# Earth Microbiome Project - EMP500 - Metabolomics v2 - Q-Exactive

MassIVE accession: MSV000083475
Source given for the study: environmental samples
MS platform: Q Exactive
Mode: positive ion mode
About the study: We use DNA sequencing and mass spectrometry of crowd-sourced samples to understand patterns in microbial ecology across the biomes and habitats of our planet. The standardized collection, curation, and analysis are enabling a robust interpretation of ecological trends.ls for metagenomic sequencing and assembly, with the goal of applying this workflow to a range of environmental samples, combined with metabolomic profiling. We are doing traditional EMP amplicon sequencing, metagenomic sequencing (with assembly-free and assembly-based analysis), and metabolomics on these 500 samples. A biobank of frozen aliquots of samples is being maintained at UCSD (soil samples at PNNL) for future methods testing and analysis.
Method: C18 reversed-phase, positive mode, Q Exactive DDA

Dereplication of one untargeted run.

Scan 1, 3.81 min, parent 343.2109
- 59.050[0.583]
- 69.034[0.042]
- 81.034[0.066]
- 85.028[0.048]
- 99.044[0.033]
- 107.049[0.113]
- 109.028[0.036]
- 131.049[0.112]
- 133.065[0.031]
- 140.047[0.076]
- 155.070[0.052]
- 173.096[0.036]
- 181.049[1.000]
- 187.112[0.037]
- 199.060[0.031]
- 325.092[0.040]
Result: Ion formula C18H31O6+; adduct and structure open. Another ion of the same compound would help confirm this.
Fragment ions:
  m/z 59.050 C3H7O+
  m/z 69.034 C4H5O+
  m/z 81.034 C5H5O+
  m/z 85.028 C4H5O2+
  m/z 107.049 C7H7O+
  m/z 131.049 C9H7O+
  m/z 155.070 C8H11O3+ (loss of C10H20O3)
  m/z 181.049 C9H9O4+ (loss of C9H22O2)

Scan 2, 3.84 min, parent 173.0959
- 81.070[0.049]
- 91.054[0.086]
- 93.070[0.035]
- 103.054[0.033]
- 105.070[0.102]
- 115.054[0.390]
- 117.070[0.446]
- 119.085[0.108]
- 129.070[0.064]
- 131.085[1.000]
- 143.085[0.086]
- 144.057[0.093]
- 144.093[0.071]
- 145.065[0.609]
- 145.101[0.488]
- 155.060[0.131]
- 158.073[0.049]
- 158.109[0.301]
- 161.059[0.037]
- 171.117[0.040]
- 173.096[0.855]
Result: Ion formula C12H13O+; adduct and structure open.
Fragment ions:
  m/z 81.070 C6H9+ (loss of C6H4O)
  m/z 91.054 C7H7+ (loss of C5H6O)
  m/z 105.070 C8H9+ (loss of C4H4O)
  m/z 115.054 C9H7+ (loss of C3H6O)
  m/z 117.070 C9H9+ (loss of C3H4O)
  m/z 119.085 C9H11+ (loss of C3H2O)
  m/z 129.070 C10H9+ (loss of C2H4O)
  m/z 131.085 C10H11+ (loss of C2H2O)
  m/z 143.085 C11H11+ (loss of CH2O)
  m/z 145.065 C10H9O+ (loss of C2H4)
  m/z 145.101 C11H13+ (loss of CO)
  m/z 173.096 precursor

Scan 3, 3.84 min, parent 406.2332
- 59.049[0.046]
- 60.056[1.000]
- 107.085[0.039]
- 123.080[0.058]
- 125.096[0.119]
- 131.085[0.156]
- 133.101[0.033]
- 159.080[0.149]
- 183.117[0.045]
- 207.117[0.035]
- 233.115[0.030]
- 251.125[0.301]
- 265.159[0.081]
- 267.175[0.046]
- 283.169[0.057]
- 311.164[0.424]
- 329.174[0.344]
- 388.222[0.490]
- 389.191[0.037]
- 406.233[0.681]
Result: Ion formula probably C21H32N3O5+.
Fragment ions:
  m/z 59.049 C3H7O+
  m/z 123.080 C8H11O+
  m/z 125.096 C8H13O+
  m/z 131.085 C10H11+
  m/z 159.080 C11H11O+
  m/z 183.117 C14H15+
  m/z 251.125 C12H17N3O3+•
  m/z 265.159 C19H21O+ (loss of C2H11N3O4)
  m/z 267.175 C19H23O+ (loss of C2H9N3O4)
  m/z 283.169 C19H23O2+ (loss of C2H9N3O3)
  m/z 311.164 C20H23O3+ (loss of CH9N3O2)
  m/z 329.174 C20H25O4+ (loss of CH7N3O)
  m/z 388.222 C21H30N3O4+ (loss of H2O)
  m/z 406.233 precursor

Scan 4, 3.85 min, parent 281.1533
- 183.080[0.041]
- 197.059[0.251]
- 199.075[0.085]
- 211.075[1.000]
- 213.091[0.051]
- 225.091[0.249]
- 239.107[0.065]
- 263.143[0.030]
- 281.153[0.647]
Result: Ion formula C19H21O2+; adduct and structure open.
Fragment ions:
  m/z 183.080 C13H11O+ (loss of C6H10O)
  m/z 197.059 C13H9O2+ (loss of C6H12)
  m/z 199.075 C13H11O2+ (loss of C6H10)
  m/z 211.075 C14H11O2+ (loss of C5H10)
  m/z 213.091 C14H13O2+ (loss of C5H8)
  m/z 225.091 C15H13O2+ (loss of C4H8)
  m/z 239.107 C16H15O2+ (loss of C3H6)
  m/z 281.153 precursor

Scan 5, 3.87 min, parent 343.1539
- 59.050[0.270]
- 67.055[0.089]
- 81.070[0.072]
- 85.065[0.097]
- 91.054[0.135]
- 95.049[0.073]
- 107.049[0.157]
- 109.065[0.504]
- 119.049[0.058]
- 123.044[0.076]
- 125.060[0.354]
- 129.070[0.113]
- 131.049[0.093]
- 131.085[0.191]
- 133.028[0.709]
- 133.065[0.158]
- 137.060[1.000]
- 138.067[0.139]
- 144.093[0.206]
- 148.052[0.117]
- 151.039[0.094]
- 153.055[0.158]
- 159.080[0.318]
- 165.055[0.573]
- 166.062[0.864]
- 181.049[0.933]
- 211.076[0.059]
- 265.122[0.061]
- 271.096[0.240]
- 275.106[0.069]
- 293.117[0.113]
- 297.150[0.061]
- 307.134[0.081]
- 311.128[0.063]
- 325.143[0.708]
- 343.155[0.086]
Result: Ion formula C20H23O5+; adduct and structure open.
Fragment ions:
  m/z 59.050 C3H7O+
  m/z 67.055 C5H7+
  m/z 81.070 C6H9+
  m/z 85.065 C5H9O+
  m/z 91.054 C7H7+
  m/z 95.049 C6H7O+
  m/z 107.049 C7H7O+
  m/z 109.065 C7H9O+
  m/z 119.049 C8H7O+
  m/z 123.044 C7H7O2+
  m/z 125.060 C7H9O2+
  m/z 129.070 C10H9+
  m/z 131.049 C9H7O+
  m/z 131.085 C10H11+
  m/z 133.028 C8H5O2+
  m/z 133.065 C9H9O+
  m/z 137.060 C8H9O2+
  m/z 138.067 C8H10O2+•
  m/z 144.093 C11H12+•
  m/z 148.052 C9H8O2+•
  m/z 151.039 C8H7O3+ (loss of C12H16O2)
  m/z 153.055 C8H9O3+ (loss of C12H14O2)
  m/z 159.080 C11H11O+ (loss of C9H12O4)
  m/z 165.055 C9H9O3+ (loss of C11H14O2)
  m/z 166.062 C9H10O3+•
  m/z 181.049 C9H9O4+ (loss of C11H14O)
  m/z 211.076 C14H11O2+ (loss of C6H12O3)
  m/z 265.122 C18H17O2+ (loss of C2H6O3)
  m/z 271.096 C16H15O4+ (loss of C4H8O)
  m/z 275.106 C19H15O2+ (loss of CH8O3)
  m/z 293.117 C19H17O3+ (loss of CH6O2)
  m/z 311.128 C19H19O4+ (loss of CH4O)
  m/z 325.143 C20H21O4+ (loss of H2O)
  m/z 343.155 precursor

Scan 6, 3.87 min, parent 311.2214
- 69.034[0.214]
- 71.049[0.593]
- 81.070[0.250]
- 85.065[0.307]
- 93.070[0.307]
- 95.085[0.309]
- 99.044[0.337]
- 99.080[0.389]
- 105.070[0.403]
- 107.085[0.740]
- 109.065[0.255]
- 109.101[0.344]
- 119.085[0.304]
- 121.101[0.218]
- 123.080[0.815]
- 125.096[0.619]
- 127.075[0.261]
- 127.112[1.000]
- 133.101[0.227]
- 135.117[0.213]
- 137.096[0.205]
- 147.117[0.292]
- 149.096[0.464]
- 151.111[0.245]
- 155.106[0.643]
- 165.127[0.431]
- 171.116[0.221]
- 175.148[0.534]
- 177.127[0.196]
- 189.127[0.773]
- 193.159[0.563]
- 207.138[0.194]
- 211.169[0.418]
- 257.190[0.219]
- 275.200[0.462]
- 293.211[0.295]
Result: Ion formula C18H31O4+; adduct and structure open.
Fragment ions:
  m/z 69.034 C4H5O+
  m/z 71.049 C4H7O+
  m/z 81.070 C6H9+
  m/z 85.065 C5H9O+
  m/z 93.070 C7H9+
  m/z 95.085 C7H11+
  m/z 99.044 C5H7O2+
  m/z 99.080 C6H11O+
  m/z 105.070 C8H9+
  m/z 107.085 C8H11+
  m/z 109.065 C7H9O+
  m/z 109.101 C8H13+
  m/z 119.085 C9H11+ (loss of C9H20O4)
  m/z 121.101 C9H13+ (loss of C9H18O4)
  m/z 123.080 C8H11O+ (loss of C10H20O3)
  m/z 125.096 C8H13O+ (loss of C10H18O3)
  m/z 127.075 C7H11O2+ (loss of C11H20O2)
  m/z 127.112 C8H15O+ (loss of C10H16O3)
  m/z 133.101 C10H13+ (loss of C8H18O4)
  m/z 135.117 C10H15+ (loss of C8H16O4)
  m/z 137.096 C9H13O+ (loss of C9H18O3)
  m/z 147.117 C11H15+ (loss of C7H16O4)
  m/z 149.096 C10H13O+ (loss of C8H18O3)
  m/z 151.111 C10H15O+ (loss of C8H16O3)
  m/z 155.106 C9H15O2+ (loss of C9H16O2)
  m/z 165.127 C11H17O+ (loss of C7H14O3)
  m/z 171.116 C13H15+ (loss of C5H16O4)
  m/z 175.148 C13H19+ (loss of C5H12O4)
  m/z 177.127 C12H17O+ (loss of C6H14O3)
  m/z 193.159 C13H21O+ (loss of C5H10O3)
  m/z 207.138 C13H19O2+ (loss of C5H12O2)
  m/z 211.169 C13H23O2+ (loss of C5H8O2)
  m/z 257.190 C18H25O+ (loss of 3 H2O)
  m/z 275.200 C18H27O2+ (loss of 2 H2O)
  m/z 293.211 C18H29O3+ (loss of H2O)

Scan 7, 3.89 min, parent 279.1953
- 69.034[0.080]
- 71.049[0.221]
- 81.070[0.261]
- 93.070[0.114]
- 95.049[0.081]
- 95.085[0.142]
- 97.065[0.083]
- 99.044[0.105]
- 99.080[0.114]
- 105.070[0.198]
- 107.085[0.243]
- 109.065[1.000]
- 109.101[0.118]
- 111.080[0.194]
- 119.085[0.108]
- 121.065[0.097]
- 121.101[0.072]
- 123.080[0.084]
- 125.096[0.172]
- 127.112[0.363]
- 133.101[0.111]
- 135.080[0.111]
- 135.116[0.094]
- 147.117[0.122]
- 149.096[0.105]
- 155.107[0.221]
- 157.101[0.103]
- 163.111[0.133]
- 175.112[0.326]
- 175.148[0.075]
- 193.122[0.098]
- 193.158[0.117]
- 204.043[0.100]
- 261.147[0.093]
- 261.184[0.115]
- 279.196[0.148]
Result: Ion formula C17H27O3+; adduct and structure open.
Fragment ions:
  m/z 69.034 C4H5O+
  m/z 71.049 C4H7O+
  m/z 81.070 C6H9+ (loss of C11H18O3)
  m/z 93.070 C7H9+ (loss of C10H18O3)
  m/z 95.049 C6H7O+ (loss of C11H20O2)
  m/z 95.085 C7H11+ (loss of C10H16O3)
  m/z 97.065 C6H9O+ (loss of C11H18O2)
  m/z 99.044 C5H7O2+ (loss of C12H20O)
  m/z 99.080 C6H11O+ (loss of C11H16O2)
  m/z 105.070 C8H9+ (loss of C9H18O3)
  m/z 107.085 C8H11+ (loss of C9H16O3)
  m/z 109.065 C7H9O+ (loss of C10H18O2)
  m/z 109.101 C8H13+ (loss of C9H14O3)
  m/z 111.080 C7H11O+ (loss of C10H16O2)
  m/z 119.085 C9H11+ (loss of C8H16O3)
  m/z 121.065 C8H9O+ (loss of C9H18O2)
  m/z 121.101 C9H13+ (loss of C8H14O3)
  m/z 123.080 C8H11O+ (loss of C9H16O2)
  m/z 125.096 C8H13O+ (loss of C9H14O2)
  m/z 127.112 C8H15O+ (loss of C9H12O2)
  m/z 133.101 C10H13+ (loss of C7H14O3)
  m/z 135.080 C9H11O+ (loss of C8H16O2)
  m/z 135.116 C10H15+ (loss of C7H12O3)
  m/z 147.117 C11H15+ (loss of C6H12O3)
  m/z 149.096 C10H13O+ (loss of C7H14O2)
  m/z 155.107 C9H15O2+ (loss of C8H12O)
  m/z 163.111 C11H15O+ (loss of C6H12O2)
  m/z 175.112 C12H15O+ (loss of C5H12O2)
  m/z 175.148 C13H19+ (loss of C4H8O3)
  m/z 193.122 C12H17O2+ (loss of C5H10O)
  m/z 193.158 C13H21O+ (loss of C4H6O2)
  m/z 279.196 precursor

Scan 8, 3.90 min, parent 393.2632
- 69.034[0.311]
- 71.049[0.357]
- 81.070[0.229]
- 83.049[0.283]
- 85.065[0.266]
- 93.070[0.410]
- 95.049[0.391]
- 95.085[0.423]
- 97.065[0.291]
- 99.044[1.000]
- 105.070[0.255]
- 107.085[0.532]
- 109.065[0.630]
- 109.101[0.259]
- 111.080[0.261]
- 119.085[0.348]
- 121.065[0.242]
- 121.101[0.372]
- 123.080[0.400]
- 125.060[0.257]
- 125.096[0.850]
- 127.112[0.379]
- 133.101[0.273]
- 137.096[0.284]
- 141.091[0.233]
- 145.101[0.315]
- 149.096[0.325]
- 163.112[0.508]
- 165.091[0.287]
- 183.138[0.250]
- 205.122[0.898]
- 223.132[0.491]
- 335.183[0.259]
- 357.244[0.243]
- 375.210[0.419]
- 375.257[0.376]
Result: Ion formula C23H37O5+; adduct and structure open. Another ion of the same compound would help confirm this.
Fragment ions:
  m/z 69.034 C4H5O+
  m/z 71.049 C4H7O+
  m/z 81.070 C6H9+
  m/z 83.049 C5H7O+
  m/z 85.065 C5H9O+
  m/z 93.070 C7H9+
  m/z 95.049 C6H7O+
  m/z 95.085 C7H11+
  m/z 97.065 C6H9O+
  m/z 99.044 C5H7O2+
  m/z 105.070 C8H9+
  m/z 107.085 C8H11+
  m/z 109.065 C7H9O+
  m/z 109.101 C8H13+
  m/z 111.080 C7H11O+
  m/z 119.085 C9H11+
  m/z 121.065 C8H9O+
  m/z 121.101 C9H13+
  m/z 123.080 C8H11O+
  m/z 125.060 C7H9O2+
  m/z 125.096 C8H13O+
  m/z 127.112 C8H15O+
  m/z 133.101 C10H13+
  m/z 137.096 C9H13O+
  m/z 141.091 C8H13O2+
  m/z 145.101 C11H13+
  m/z 149.096 C10H13O+
  m/z 163.112 C11H15O+
  m/z 165.091 C10H13O2+
  m/z 183.138 C11H19O2+
  m/z 205.122 C13H17O2+ (loss of C10H20O3)
  m/z 223.132 C13H19O3+ (loss of C10H18O2)

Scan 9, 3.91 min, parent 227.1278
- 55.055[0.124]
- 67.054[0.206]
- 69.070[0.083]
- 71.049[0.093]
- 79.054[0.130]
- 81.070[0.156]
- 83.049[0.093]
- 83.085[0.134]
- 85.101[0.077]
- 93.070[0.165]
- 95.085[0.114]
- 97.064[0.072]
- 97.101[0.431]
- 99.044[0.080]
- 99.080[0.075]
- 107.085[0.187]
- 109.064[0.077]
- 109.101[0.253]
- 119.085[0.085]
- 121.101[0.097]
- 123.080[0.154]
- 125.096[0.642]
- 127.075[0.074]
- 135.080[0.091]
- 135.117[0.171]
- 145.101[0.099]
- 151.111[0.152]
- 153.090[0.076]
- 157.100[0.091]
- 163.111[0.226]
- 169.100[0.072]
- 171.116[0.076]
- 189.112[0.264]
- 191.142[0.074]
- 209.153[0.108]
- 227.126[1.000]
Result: Ion formula C12H19O4+; adduct and structure open. May be an in-source fragment.
Fragment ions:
  m/z 55.055 C4H7+ (loss of C8H12O4)
  m/z 67.054 C5H7+ (loss of C7H12O4)
  m/z 69.070 C5H9+ (loss of C7H10O4)
  m/z 71.049 C4H7O+ (loss of C8H12O3)
  m/z 79.054 C6H7+ (loss of C6H12O4)
  m/z 81.070 C6H9+ (loss of C6H10O4)
  m/z 83.049 C5H7O+ (loss of C7H12O3)
  m/z 83.085 C6H11+ (loss of C6H8O4)
  m/z 85.101 C6H13+ (loss of C6H6O4)
  m/z 93.070 C7H9+ (loss of C5H10O4)
  m/z 95.085 C7H11+ (loss of C5H8O4)
  m/z 97.064 C6H9O+ (loss of C6H10O3)
  m/z 97.101 C7H13+ (loss of C5H6O4)
  m/z 99.044 C5H7O2+ (loss of C7H12O2)
  m/z 99.080 C6H11O+ (loss of C6H8O3)
  m/z 107.085 C8H11+ (loss of C4H8O4)
  m/z 109.064 C7H9O+ (loss of C5H10O3)
  m/z 109.101 C8H13+ (loss of C4H6O4)
  m/z 119.085 C9H11+ (loss of C3H8O4)
  m/z 121.101 C9H13+ (loss of C3H6O4)
  m/z 123.080 C8H11O+ (loss of C4H8O3)
  m/z 125.096 C8H13O+ (loss of C4H6O3)
  m/z 127.075 C7H11O2+ (loss of C5H8O2)
  m/z 135.080 C9H11O+ (loss of C3H8O3)
  m/z 135.117 C10H15+ (loss of C2H4O4)
  m/z 145.101 C11H13+ (loss of CH6O4)
  m/z 151.111 C10H15O+ (loss of C2H4O3)
  m/z 153.090 C9H13O2+ (loss of C3H6O2)
  m/z 163.111 C11H15O+ (loss of CH2O2 + H2O)
  m/z 189.112 C9H17O4+ (loss of C3H2)
  m/z 227.126 precursor

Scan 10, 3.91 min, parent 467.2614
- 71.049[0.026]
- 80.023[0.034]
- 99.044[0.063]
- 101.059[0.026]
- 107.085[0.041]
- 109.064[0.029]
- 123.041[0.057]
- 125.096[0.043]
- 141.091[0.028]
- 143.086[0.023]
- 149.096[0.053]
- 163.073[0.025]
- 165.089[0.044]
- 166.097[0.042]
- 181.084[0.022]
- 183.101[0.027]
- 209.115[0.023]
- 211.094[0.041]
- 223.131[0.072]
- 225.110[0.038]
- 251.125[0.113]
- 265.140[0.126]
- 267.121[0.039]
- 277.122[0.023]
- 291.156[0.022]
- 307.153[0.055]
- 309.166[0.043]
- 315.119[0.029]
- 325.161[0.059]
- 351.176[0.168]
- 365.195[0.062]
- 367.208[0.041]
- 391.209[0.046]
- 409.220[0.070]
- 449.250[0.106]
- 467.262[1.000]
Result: C23H40NaO8+; most likely C23H40O8 as [M+Na]+. No structure assigned.
Fragment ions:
  m/z 71.049 C4H7O+
  m/z 99.044 C5H7O2+
  m/z 101.059 C5H9O2+
  m/z 107.085 C8H11+
  m/z 109.064 C7H9O+
  m/z 123.041 C5H8NaO2+
  m/z 125.096 C8H13O+
  m/z 141.091 C8H13O2+
  m/z 143.086 C11H11+
  m/z 149.096 C10H13O+
  m/z 163.073 C8H12NaO2+
  m/z 165.089 C8H14NaO2+
  m/z 181.084 C8H14NaO3+
  m/z 183.101 C10H15O3+
  m/z 209.115 C10H18NaO3+
  m/z 211.094 C9H16NaO4+
  m/z 223.131 C11H20NaO3+
  m/z 225.110 C10H18NaO4+
  m/z 251.125 C12H20NaO4+
  m/z 265.140 C13H22NaO4+
  m/z 267.121 C12H20NaO5+
  m/z 291.156 C15H24NaO4+ (loss of C8H16O4)
  m/z 309.166 C15H26NaO5+ (loss of C8H14O3)
  m/z 325.161 C15H26NaO6+ (loss of C8H14O2)
  m/z 351.176 C17H28NaO6+ (loss of C6H12O2)
  m/z 365.195 C20H29O6+ (loss of C3H11NaO2)
  m/z 367.208 C18H32NaO6+ (loss of C5H8O2)
  m/z 391.209 C20H32NaO6+ (loss of C3H8O2)
  m/z 409.220 C20H34NaO7+ (loss of C3H6O)
  m/z 449.250 C23H38NaO7+ (loss of H2O)
  m/z 467.262 precursor

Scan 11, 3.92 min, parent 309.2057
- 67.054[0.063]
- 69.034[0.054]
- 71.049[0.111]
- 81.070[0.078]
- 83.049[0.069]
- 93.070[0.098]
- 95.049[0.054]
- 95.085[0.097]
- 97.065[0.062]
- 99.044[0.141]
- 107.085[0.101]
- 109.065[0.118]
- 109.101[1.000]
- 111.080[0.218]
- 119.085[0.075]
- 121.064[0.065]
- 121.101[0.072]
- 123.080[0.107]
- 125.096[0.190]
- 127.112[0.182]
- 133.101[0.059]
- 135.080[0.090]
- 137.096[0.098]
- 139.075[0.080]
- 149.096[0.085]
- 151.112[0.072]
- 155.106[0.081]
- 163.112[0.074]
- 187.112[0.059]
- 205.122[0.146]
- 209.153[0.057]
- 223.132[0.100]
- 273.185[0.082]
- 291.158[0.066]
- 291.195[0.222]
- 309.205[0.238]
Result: Ion formula C18H29O4+; adduct and structure open.
Fragment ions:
  m/z 67.054 C5H7+
  m/z 69.034 C4H5O+
  m/z 71.049 C4H7O+
  m/z 81.070 C6H9+
  m/z 83.049 C5H7O+
  m/z 93.070 C7H9+
  m/z 95.049 C6H7O+
  m/z 95.085 C7H11+
  m/z 97.065 C6H9O+
  m/z 99.044 C5H7O2+
  m/z 107.085 C8H11+
  m/z 109.065 C7H9O+
  m/z 109.101 C8H13+
  m/z 111.080 C7H11O+ (loss of C11H18O3)
  m/z 119.085 C9H11+ (loss of C9H18O4)
  m/z 121.064 C8H9O+ (loss of C10H20O3)
  m/z 121.101 C9H13+ (loss of C9H16O4)
  m/z 123.080 C8H11O+ (loss of C10H18O3)
  m/z 125.096 C8H13O+ (loss of C10H16O3)
  m/z 127.112 C8H15O+ (loss of C10H14O3)
  m/z 133.101 C10H13+ (loss of C8H16O4)
  m/z 135.080 C9H11O+ (loss of C9H18O3)
  m/z 137.096 C9H13O+ (loss of C9H16O3)
  m/z 139.075 C8H11O2+ (loss of C10H18O2)
  m/z 149.096 C10H13O+ (loss of C8H16O3)
  m/z 151.112 C10H15O+ (loss of C8H14O3)
  m/z 155.106 C9H15O2+ (loss of C9H14O2)
  m/z 163.112 C11H15O+ (loss of C7H14O3)
  m/z 205.122 C13H17O2+ (loss of C5H12O2)
  m/z 209.153 C13H21O2+ (loss of C5H8O2)
  m/z 223.132 C13H19O3+ (loss of C5H10O)
  m/z 273.185 C18H25O2+ (loss of 2 H2O)
  m/z 291.195 C18H27O3+ (loss of H2O)
  m/z 309.205 precursor

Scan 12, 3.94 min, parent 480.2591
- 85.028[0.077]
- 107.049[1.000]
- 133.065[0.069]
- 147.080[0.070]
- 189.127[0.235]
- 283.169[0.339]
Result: Level 2: 2-[1,7-bis(4-hydroxyphenyl)heptan-3-yloxy]-6-(hydroxymethyl)oxane-3,4,5-triol | C25H34O8 | [M+NH4]+ | OCC1OC(OC(CCCCc2ccc(O)cc2)CCc2ccc(O)cc2)C(O)C(O)C1O No standard was run, so an isomer is possible. Belongs to Phenylpropanoids and polyketides > Diarylheptanoids.
Fragment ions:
  m/z 85.028 C4H5O2+
  m/z 107.049 C7H7O+
  m/z 133.065 C9H9O+
  m/z 147.080 C10H11O+
  m/z 189.127 C13H17O+
  m/z 283.169 C19H23O2+ (loss of C6H15NO6)

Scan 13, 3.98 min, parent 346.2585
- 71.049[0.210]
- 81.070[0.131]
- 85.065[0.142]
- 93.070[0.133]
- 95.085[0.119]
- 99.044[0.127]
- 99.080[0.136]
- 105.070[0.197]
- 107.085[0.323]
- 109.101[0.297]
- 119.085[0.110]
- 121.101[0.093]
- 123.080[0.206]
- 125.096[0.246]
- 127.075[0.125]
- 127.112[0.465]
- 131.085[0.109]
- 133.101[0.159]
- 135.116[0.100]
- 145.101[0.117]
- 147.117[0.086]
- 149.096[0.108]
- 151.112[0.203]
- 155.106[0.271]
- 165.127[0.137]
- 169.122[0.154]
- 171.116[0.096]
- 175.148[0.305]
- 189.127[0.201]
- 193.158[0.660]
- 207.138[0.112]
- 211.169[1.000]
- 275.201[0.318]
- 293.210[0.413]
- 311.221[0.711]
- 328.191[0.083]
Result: C18H36NO5+; most likely C18H32O5 as [M+NH4]+. No structure assigned.
Fragment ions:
  m/z 71.049 C4H7O+
  m/z 81.070 C6H9+
  m/z 85.065 C5H9O+
  m/z 93.070 C7H9+
  m/z 95.085 C7H11+
  m/z 99.044 C5H7O2+
  m/z 99.080 C6H11O+
  m/z 105.070 C8H9+
  m/z 107.085 C8H11+
  m/z 109.101 C8H13+
  m/z 119.085 C9H11+
  m/z 121.101 C9H13+
  m/z 123.080 C8H11O+
  m/z 125.096 C8H13O+
  m/z 127.075 C7H11O2+
  m/z 127.112 C8H15O+
  m/z 131.085 C10H11+
  m/z 133.101 C10H13+
  m/z 135.116 C10H15+
  m/z 145.101 C11H13+
  m/z 147.117 C11H15+ (loss of C7H21NO5)
  m/z 149.096 C10H13O+ (loss of C8H23NO4)
  m/z 151.112 C10H15O+ (loss of C8H21NO4)
  m/z 155.106 C9H15O2+ (loss of C9H21NO3)
  m/z 165.127 C11H17O+ (loss of C7H19NO4)
  m/z 169.122 C10H17O2+ (loss of C8H19NO3)
  m/z 171.116 C13H15+ (loss of C5H21NO5)
  m/z 175.148 C13H19+ (loss of C5H17NO5)
  m/z 189.127 C13H17O+ (loss of C5H19NO4)
  m/z 211.169 C13H23O2+ (loss of C5H13NO3)
  m/z 275.201 C18H27O2+ (loss of H9NO3)
  m/z 293.210 C18H29O3+ (loss of 2 H2O + NH3)
  m/z 311.221 C18H31O4+ (loss of H2O + NH3)

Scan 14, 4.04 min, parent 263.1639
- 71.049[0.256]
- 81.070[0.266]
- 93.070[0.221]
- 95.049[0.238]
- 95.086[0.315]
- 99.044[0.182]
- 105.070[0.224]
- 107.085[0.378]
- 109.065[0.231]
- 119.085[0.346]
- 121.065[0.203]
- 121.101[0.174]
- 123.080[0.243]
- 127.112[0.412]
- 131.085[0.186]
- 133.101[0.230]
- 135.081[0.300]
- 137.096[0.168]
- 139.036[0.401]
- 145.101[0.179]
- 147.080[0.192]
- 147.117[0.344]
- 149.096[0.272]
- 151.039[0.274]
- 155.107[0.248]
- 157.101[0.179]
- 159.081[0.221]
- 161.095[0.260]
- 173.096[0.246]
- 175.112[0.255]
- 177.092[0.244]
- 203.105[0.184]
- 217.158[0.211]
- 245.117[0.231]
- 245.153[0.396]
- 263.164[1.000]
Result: Ion formula C16H23O3+; adduct and structure open.
Fragment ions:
  m/z 71.049 C4H7O+ (loss of C12H16O2)
  m/z 81.070 C6H9+ (loss of C10H14O3)
  m/z 93.070 C7H9+ (loss of C9H14O3)
  m/z 95.049 C6H7O+ (loss of C10H16O2)
  m/z 95.086 C7H11+ (loss of C9H12O3)
  m/z 99.044 C5H7O2+ (loss of C11H16O)
  m/z 105.070 C8H9+ (loss of C8H14O3)
  m/z 107.085 C8H11+ (loss of C8H12O3)
  m/z 109.065 C7H9O+ (loss of C9H14O2)
  m/z 119.085 C9H11+ (loss of C7H12O3)
  m/z 121.065 C8H9O+ (loss of C8H14O2)
  m/z 121.101 C9H13+ (loss of C7H10O3)
  m/z 123.080 C8H11O+ (loss of C8H12O2)
  m/z 127.112 C8H15O+ (loss of C8H8O2)
  m/z 131.085 C10H11+ (loss of C6H12O3)
  m/z 133.101 C10H13+ (loss of C6H10O3)
  m/z 135.081 C9H11O+ (loss of C7H12O2)
  m/z 137.096 C9H13O+ (loss of C7H10O2)
  m/z 145.101 C11H13+ (loss of C5H10O3)
  m/z 147.080 C10H11O+ (loss of C6H12O2)
  m/z 147.117 C11H15+ (loss of C5H8O3)
  m/z 149.096 C10H13O+ (loss of C6H10O2)
  m/z 151.039 C8H7O3+ (loss of C8H16)
  m/z 155.107 C9H15O2+ (loss of C7H8O)
  m/z 157.101 C12H13+ (loss of C4H10O3)
  m/z 159.081 C11H11O+ (loss of C5H12O2)
  m/z 161.095 C11H13O+ (loss of C5H10O2)
  m/z 173.096 C12H13O+ (loss of C4H10O2)
  m/z 175.112 C12H15O+ (loss of C4H8O2)
  m/z 177.092 C11H13O2+ (loss of C5H10O)
  m/z 217.158 C15H21O+ (loss of CH2O2)
  m/z 245.153 C16H21O2+ (loss of H2O)
  m/z 263.164 precursor

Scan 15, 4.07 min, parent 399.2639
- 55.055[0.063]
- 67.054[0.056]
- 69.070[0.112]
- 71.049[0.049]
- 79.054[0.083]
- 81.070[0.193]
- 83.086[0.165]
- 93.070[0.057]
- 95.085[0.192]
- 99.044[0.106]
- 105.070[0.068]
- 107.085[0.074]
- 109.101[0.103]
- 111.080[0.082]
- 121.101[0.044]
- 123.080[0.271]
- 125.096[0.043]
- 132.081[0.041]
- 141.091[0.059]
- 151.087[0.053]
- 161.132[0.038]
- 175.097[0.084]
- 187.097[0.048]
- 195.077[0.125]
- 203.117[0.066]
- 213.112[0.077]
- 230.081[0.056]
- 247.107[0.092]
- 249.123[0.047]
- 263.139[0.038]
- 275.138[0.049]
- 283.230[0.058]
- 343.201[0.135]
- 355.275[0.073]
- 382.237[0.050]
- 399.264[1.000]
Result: Ion formula probably C24H35N2O3+.
Fragment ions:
  m/z 55.055 C4H7+
  m/z 67.054 C5H7+
  m/z 69.070 C5H9+
  m/z 71.049 C4H7O+
  m/z 79.054 C6H7+
  m/z 81.070 C6H9+
  m/z 83.086 C6H11+
  m/z 93.070 C7H9+
  m/z 95.085 C7H11+
  m/z 99.044 C5H7O2+
  m/z 105.070 C8H9+
  m/z 107.085 C8H11+
  m/z 109.101 C8H13+
  m/z 111.080 C7H11O+
  m/z 121.101 C9H13+
  m/z 123.080 C8H11O+
  m/z 125.096 C8H13O+
  m/z 132.081 C9H10N+
  m/z 141.091 C8H13O2+
  m/z 151.087 C8H11N2O+
  m/z 161.132 C12H17+
  m/z 195.077 C9H11N2O3+
  m/z 203.117 C12H15N2O+ (loss of C12H20O2)
  m/z 230.081 C13H12NO3+ (loss of C11H23N)
  m/z 247.107 C13H15N2O3+ (loss of C11H20)
  m/z 249.123 C13H17N2O3+ (loss of C11H18)
  m/z 263.139 C14H19N2O3+ (loss of C10H16)
  m/z 275.138 C15H19N2O3+ (loss of C9H16)
  m/z 283.230 C20H29N+•
  m/z 343.201 C20H27N2O3+ (loss of C4H8)
  m/z 355.275 C23H35N2O+ (loss of CO2)
  m/z 382.237 C24H32NO3+ (loss of NH3)
  m/z 399.264 precursor

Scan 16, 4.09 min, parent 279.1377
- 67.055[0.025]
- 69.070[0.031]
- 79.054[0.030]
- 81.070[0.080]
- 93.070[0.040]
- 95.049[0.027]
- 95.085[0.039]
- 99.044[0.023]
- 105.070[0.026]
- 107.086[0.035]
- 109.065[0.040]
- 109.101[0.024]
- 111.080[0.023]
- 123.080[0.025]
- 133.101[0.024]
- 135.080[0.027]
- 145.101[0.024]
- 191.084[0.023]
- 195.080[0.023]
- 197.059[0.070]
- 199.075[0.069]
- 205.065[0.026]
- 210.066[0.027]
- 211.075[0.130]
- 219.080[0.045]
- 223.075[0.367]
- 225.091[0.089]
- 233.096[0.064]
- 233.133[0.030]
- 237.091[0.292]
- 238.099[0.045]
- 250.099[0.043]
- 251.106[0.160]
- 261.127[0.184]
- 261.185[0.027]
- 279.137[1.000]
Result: Ion formula C19H19O2+; adduct and structure open.
Fragment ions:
  m/z 67.055 C5H7+
  m/z 69.070 C5H9+
  m/z 79.054 C6H7+
  m/z 81.070 C6H9+ (loss of C13H10O2)
  m/z 93.070 C7H9+ (loss of C12H10O2)
  m/z 95.049 C6H7O+ (loss of C13H12O)
  m/z 95.085 C7H11+ (loss of C12H8O2)
  m/z 99.044 C5H7O2+ (loss of C14H12)
  m/z 105.070 C8H9+ (loss of C11H10O2)
  m/z 107.086 C8H11+ (loss of C11H8O2)
  m/z 109.065 C7H9O+ (loss of C12H10O)
  m/z 109.101 C8H13+ (loss of C11H6O2)
  m/z 111.080 C7H11O+ (loss of C12H8O)
  m/z 123.080 C8H11O+ (loss of C11H8O)
  m/z 133.101 C10H13+ (loss of C9H6O2)
  m/z 135.080 C9H11O+ (loss of C10H8O)
  m/z 145.101 C11H13+ (loss of C8H6O2)
  m/z 191.084 C15H11+ (loss of C4H8O2)
  m/z 195.080 C14H11O+ (loss of C5H8O)
  m/z 197.059 C13H9O2+ (loss of C6H10)
  m/z 199.075 C13H11O2+ (loss of C6H8)
  m/z 205.065 C15H9O+ (loss of C4H10O)
  m/z 211.075 C14H11O2+ (loss of C5H8)
  m/z 219.080 C16H11O+ (loss of C3H8O)
  m/z 223.075 C15H11O2+ (loss of C4H8)
  m/z 225.091 C15H13O2+ (loss of C4H6)
  m/z 233.096 C17H13O+ (loss of C2H6O)
  m/z 233.133 C18H17+ (loss of CH2O2)
  m/z 237.091 C16H13O2+ (loss of C3H6)
  m/z 238.099 C16H14O2+•
  m/z 250.099 C17H14O2+•
  m/z 251.106 C17H15O2+ (loss of C2H4)
  m/z 261.127 C19H17O+ (loss of H2O)
  m/z 279.137 precursor

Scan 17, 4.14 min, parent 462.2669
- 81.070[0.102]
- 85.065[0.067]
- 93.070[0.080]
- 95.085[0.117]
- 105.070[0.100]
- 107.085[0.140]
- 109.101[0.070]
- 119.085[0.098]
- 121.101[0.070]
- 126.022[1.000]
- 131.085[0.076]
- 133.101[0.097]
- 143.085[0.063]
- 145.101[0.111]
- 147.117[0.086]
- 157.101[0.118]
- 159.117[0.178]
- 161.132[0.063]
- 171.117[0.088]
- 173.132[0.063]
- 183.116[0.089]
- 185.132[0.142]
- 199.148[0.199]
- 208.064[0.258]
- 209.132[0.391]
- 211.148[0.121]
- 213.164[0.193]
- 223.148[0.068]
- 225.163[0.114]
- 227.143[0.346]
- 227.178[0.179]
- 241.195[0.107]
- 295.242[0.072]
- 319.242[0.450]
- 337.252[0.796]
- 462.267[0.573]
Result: Ion formula probably C26H40NO4S+.
Fragment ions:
  m/z 81.070 C6H9+
  m/z 85.065 C5H9O+
  m/z 93.070 C7H9+
  m/z 95.085 C7H11+
  m/z 105.070 C8H9+
  m/z 107.085 C8H11+
  m/z 109.101 C8H13+
  m/z 119.085 C9H11+
  m/z 121.101 C9H13+
  m/z 126.022 C2H8NO3S+
  m/z 131.085 C10H11+
  m/z 133.101 C10H13+
  m/z 143.085 C11H11+
  m/z 145.101 C11H13+
  m/z 147.117 C11H15+
  m/z 157.101 C12H13+
  m/z 159.117 C12H15+
  m/z 161.132 C12H17+
  m/z 171.117 C13H15+
  m/z 173.132 C13H17+
  m/z 183.116 C14H15+
  m/z 185.132 C14H17+
  m/z 199.148 C15H19+
  m/z 208.064 C7H14NO4S+
  m/z 209.132 C16H17+
  m/z 211.148 C16H19+
  m/z 213.164 C16H21+
  m/z 223.148 C17H19+
  m/z 225.163 C17H21+
  m/z 227.143 C16H19O+
  m/z 227.178 C17H23+
  m/z 241.195 C18H25+
  m/z 295.242 C22H31+ (loss of C4H9NO4S)
  m/z 319.242 C24H31+ (loss of C2H9NO4S)
  m/z 337.252 C24H33O+ (loss of C2H7NO3S)
  m/z 462.267 precursor

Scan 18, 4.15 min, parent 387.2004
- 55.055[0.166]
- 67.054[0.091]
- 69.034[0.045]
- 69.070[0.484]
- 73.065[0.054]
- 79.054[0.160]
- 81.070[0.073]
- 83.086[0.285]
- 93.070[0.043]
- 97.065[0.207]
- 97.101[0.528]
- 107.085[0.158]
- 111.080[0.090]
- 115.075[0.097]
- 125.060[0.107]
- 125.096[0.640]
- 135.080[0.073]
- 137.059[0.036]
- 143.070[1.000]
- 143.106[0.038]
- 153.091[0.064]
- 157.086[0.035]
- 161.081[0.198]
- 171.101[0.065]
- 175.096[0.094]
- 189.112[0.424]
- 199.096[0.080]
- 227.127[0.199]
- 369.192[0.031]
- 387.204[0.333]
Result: Ion formula C19H31O8+; adduct and structure open.
Fragment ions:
  m/z 55.055 C4H7+
  m/z 67.054 C5H7+
  m/z 69.034 C4H5O+
  m/z 69.070 C5H9+
  m/z 73.065 C4H9O+
  m/z 79.054 C6H7+
  m/z 81.070 C6H9+
  m/z 83.086 C6H11+
  m/z 93.070 C7H9+
  m/z 97.065 C6H9O+
  m/z 97.101 C7H13+
  m/z 107.085 C8H11+
  m/z 111.080 C7H11O+
  m/z 115.075 C6H11O2+
  m/z 125.060 C7H9O2+
  m/z 125.096 C8H13O+
  m/z 135.080 C9H11O+
  m/z 143.070 C7H11O3+
  m/z 153.091 C9H13O2+
  m/z 161.081 C7H13O4+
  m/z 171.101 C9H15O3+
  m/z 175.096 C8H15O4+
  m/z 189.112 C9H17O4+ (loss of C10H14O4)
  m/z 199.096 C10H15O4+ (loss of C9H16O4)
  m/z 227.127 C12H19O4+ (loss of C7H12O4)
  m/z 387.204 precursor
